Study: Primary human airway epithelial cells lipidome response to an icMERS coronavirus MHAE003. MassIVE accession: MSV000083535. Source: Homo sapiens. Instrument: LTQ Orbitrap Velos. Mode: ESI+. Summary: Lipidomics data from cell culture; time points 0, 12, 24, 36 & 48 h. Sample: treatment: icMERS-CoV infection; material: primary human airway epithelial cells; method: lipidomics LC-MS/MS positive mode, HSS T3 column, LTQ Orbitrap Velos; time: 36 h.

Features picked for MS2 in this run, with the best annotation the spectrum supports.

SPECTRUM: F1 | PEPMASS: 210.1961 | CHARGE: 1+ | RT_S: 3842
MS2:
> (96.081 5) C6H10N+
> (98.097 19) C6H12N+
> (113.107 14) C6H13N2+ loss of C6H11N
> (138.128 48) C9H16N+ loss of C3H8N2
> (148.112 5)
> (150.091 4)
> (153.139 100) C9H17N2+ loss of C3H7N
> (164.107 4)
> (193.170 9) C12H21N2+ loss of NH3
> (210.196 18) C12H24N3+ (precursor)
END
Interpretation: C12H24N3+; most likely C12H23N3 as [M+H]+. No structure assigned.

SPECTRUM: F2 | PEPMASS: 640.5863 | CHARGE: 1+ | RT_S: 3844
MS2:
> (266.284 17) C18H36N+
> (284.295 21) C18H38NO+
> (339.290 16) C21H39O3+
> (341.306 20) C21H41O3+
> (352.394 70) C24H50N+
> (398.399 100) C25H52NO2+
> (454.462 29) C29H60NO2+
> (468.477 44) C30H62NO2+
> (605.553 16) C39H73O4+ loss of H2O + NH3
> (622.606 51)
END
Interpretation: The ion is C39H78NO5+. Class: Glycerolipids.

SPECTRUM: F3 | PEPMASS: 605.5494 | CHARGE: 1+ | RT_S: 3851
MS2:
> (95.086 43) C7H11+
> (97.101 24) C7H13+
> (109.101 29) C8H13+
> (111.117 13) C8H15+
> (121.101 15) C9H13+
> (123.117 14) C9H15+
> (135.117 15) C10H15+
> (264.269 23)
> (265.254 18) C18H33O+
> (605.550 100) C39H73O4+ (precursor)
END
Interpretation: C39H73O4+; most likely C39H74O5 as [M+H-H2O]+. No structure assigned. Class: Glycerolipids.

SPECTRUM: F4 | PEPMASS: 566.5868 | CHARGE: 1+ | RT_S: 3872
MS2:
> (97.101 9) C7H13+
> (111.117 5) C8H15+
> (267.268 100) C18H35O+
> (270.316 66) C18H40N+
> (298.311 6) C19H40NO+
> (299.314 5)
> (300.327 4) C19H42NO+
> (310.311 4) C20H40NO+
> (534.561 4) C36H72NO+ loss of CH4O
> (548.575 26) C37H74NO+ loss of H2O
END
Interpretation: C37H76NO2+; most likely C37H75NO2 as [M+H]+. No structure assigned.

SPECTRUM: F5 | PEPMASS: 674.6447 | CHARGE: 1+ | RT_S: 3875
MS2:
> (95.086 14) C7H11+
> (123.117 14) C9H15+
> (264.269 100) C18H34N+
> (292.299 18) C20H38N+
> (311.258 54) C19H35O3+
> (336.324 15) C22H42NO+
> (337.331 15)
> (570.598 51) C40H76N+
> (656.631 25) C44H82NO2+ loss of H2O
> (674.653 53) C44H84NO3+ (precursor)
END
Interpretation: ceramide; Cer 18:1;O2/26:2; C44H83NO3; [M+H]+. Double-bond positions are not determined.

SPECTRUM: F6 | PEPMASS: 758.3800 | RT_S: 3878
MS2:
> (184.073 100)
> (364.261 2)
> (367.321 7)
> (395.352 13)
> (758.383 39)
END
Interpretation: No annotation.

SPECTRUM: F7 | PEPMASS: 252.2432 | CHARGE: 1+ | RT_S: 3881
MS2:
> (96.081 7) C6H10N+
> (98.097 6) C6H12N+
> (100.112 3)
> (138.128 5) C9H16N+
> (140.143 100) C9H18N+
> (153.139 45) C9H17N2+ loss of C6H13N
> (155.154 2)
> (180.175 6) C12H22N+ loss of C3H8N2
> (195.185 17) C12H23N2+ loss of C3H7N
> (235.217 2)
END
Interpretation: C15H30N3+; most likely C15H29N3 as [M+H]+. No structure assigned.

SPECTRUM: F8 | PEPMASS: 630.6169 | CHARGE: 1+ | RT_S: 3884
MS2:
> (236.237 5) C16H30N+
> (250.253 5) C17H32N+
> (252.268 13) C17H34N+
> (262.253 35) C18H32N+
> (264.269 100) C18H34N+
> (280.263 7) C18H34NO+
> (282.279 21) C18H36NO+
> (290.284 4)
> (612.608 3)
> (630.614 2) C42H80NO2+ (precursor)
END
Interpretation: Cer 42:2;O2, C42H81NO3, [M+H-H2O]+; ceramide by its class-specific fragments.

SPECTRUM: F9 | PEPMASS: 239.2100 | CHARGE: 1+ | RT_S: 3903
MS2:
> (98.097 7) C6H12N+
> (124.112 9) C8H14N+
> (138.128 8) C9H16N+
> (139.112 8) C9H15O+
> (164.143 9) C11H18N+ loss of C3H9NO
> (182.154 47) C11H20NO+ loss of C3H7N
> (196.169 14) C12H22NO+ loss of C2H5N
> (221.201 9) C14H25N2+ loss of H2O
> (222.185 18) C14H24NO+ loss of NH3
> (239.212 100) C14H27N2O+ (precursor)
END
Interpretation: The ion is C14H27N2O+.

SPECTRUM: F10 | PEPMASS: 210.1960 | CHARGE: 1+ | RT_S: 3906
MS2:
> (96.081 6) C6H10N+
> (98.097 21) C6H12N+
> (113.107 13) C6H13N2+ loss of C6H11N
> (138.128 34) C9H16N+ loss of C3H8N2
> (148.112 4)
> (149.120 3)
> (150.091 5)
> (153.139 100) C9H17N2+ loss of C3H7N
> (193.170 9) C12H21N2+ loss of NH3
> (210.195 9) C12H24N3+ (precursor)
END
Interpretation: C12H24N3+; most likely C12H23N3 as [M+H]+. No structure assigned.

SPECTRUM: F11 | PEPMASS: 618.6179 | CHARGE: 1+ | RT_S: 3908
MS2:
> (252.269 17) C17H34N+
> (264.269 100) C18H34N+
> (278.285 3)
> (282.280 21) C18H36NO+
> (354.373 3)
> (618.620 2) C41H80NO2+ (precursor)
END
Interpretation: Cer 18:1;O2/23:0, C41H81NO3, [M+H-H2O]+; ceramide by its class-specific fragments.

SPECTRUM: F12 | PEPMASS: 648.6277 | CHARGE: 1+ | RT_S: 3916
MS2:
> (95.086 2)
> (121.101 2)
> (252.269 28) C17H34N+
> (264.269 100) C18H34N+
> (282.279 18) C18H36NO+
> (630.616 4)
END
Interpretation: [M+H]+ of Cer 18:1;O2/24:1, C42H81NO3 (rule-based lipid annotation).
